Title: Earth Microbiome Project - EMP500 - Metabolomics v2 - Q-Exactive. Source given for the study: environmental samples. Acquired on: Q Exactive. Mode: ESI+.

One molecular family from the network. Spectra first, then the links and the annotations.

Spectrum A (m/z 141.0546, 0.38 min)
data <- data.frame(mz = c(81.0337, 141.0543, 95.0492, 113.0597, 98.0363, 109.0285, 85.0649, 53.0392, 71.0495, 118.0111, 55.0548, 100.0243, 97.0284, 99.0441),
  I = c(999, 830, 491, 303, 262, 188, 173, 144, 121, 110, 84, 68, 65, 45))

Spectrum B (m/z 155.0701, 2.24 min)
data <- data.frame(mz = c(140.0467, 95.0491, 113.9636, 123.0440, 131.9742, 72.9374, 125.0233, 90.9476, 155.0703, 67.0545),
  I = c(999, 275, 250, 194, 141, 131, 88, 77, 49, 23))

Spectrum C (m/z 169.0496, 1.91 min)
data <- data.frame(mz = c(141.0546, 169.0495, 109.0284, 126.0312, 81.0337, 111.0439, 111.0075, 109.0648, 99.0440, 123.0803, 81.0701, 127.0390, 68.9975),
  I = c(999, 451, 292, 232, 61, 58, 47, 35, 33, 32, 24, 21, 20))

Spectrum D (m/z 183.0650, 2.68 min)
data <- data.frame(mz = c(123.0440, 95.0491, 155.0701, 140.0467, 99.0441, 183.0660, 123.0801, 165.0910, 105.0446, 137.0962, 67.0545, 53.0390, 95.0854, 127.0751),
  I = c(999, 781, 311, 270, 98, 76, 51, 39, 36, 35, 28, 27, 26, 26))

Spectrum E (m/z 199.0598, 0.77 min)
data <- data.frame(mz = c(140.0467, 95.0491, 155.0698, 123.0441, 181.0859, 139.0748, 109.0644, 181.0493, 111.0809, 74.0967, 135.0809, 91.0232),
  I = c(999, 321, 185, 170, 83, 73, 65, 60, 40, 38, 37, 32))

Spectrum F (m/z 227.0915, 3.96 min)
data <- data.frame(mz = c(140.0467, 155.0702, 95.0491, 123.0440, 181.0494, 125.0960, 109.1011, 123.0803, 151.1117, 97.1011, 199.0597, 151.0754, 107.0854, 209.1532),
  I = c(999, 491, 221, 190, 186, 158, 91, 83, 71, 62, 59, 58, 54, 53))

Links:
E vs D: delta m/z 15.9948, +O
E vs B: delta m/z 43.9897, +CO2
F vs E: delta m/z 28.0317, +C2H4
D vs A: delta m/z 42.0104, +C2H2O
D vs C: delta m/z 14.0154, +CH2

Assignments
E: C9H10O5, seen as [M+H]+. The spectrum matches Syringic acid, COc1cc(C(=O)O)cc(OC)c1O (MSI level 2). Class: Benzene and substituted derivatives.
D: Neutral formula C9H10O4 ([M+H]+); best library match Syringaldehyde, SMILES COc1cc(C=O)cc(OC)c1O. (Phenols)
B: Likely formula C8H10O3 ([M+H]+, ion C8H11O3+). Class: Phenols.
F: Likely formula C11H14O5 ([M+H]+, ion C11H15O5+).
A: Ion formula C7H9O3+; adduct and structure open.
C: Likely formula C8H8O4 ([M+H]+, ion C8H9O4+).
